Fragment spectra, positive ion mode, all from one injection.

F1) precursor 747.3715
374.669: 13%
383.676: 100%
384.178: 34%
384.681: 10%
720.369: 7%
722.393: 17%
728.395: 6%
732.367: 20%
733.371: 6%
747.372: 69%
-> Not annotated. Retention 3.9 min.

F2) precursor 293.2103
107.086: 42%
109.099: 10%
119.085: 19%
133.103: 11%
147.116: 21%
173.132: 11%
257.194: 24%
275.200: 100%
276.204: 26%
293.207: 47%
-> Ion formula C18H29O3+; adduct and structure open. Retention 4.1 min.
Assigned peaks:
  107.086 C8H11+ (C10H18O3 lost)
  119.085 C9H11+ (C9H18O3 lost)
  147.116 C11H15+ (C7H14O3 lost)
  173.132 C13H17+ (C5H12O3 lost)
  275.200 C18H27O2+ (H2O lost)
  293.207 precursor

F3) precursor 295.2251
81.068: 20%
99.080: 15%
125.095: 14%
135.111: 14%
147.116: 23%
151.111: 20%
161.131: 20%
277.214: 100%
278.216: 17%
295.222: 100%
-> Ion formula C18H31O3+; adduct and structure open. Retention 4.5 min.
Assigned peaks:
  81.068 C6H9+
  99.080 C6H11O+ (C12H20O2 lost)
  125.095 C8H13O+ (C10H18O2 lost)
  147.116 C11H15+ (C7H16O3 lost)
  151.111 C10H15O+ (C8H16O2 lost)
  161.131 C12H17+ (C6H14O3 lost)
  277.214 C18H29O2+ (H2O lost)
  295.222 precursor

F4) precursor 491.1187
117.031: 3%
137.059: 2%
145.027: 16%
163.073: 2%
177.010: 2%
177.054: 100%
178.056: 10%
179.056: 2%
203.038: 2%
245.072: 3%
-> Ion formula C23H23O12+; adduct and structure open. Class: Cinnamic acids and derivatives. Retention 3.6 min.
Assigned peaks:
  145.027 C9H5O2+
  177.054 C10H9O3+

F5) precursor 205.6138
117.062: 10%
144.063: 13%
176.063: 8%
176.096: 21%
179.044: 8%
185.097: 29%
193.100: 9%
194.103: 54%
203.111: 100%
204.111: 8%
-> No confident match or formula. Retention 4.5 min.

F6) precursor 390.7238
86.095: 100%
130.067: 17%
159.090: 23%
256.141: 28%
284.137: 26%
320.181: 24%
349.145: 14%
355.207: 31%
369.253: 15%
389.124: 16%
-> No annotation. Retention 4.7 min.

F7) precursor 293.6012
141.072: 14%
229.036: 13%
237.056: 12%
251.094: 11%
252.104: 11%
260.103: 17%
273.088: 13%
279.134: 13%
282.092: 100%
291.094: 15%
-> No annotation. Retention 4.8 min.

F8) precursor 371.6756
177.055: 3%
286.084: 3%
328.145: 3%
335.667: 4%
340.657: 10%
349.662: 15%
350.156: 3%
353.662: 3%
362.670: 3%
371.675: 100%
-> Unknown. Retention 4.5 min.

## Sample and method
Organism or sample type: Citrus sinensis
MS platform: maXis 4G
Preparation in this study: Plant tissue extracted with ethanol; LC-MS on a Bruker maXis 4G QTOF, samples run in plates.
Material: Budwood
Hlb disease rating: 3.5
Strain: Temple
Genotype: rootstock: Cleopatra Mandarin
Study: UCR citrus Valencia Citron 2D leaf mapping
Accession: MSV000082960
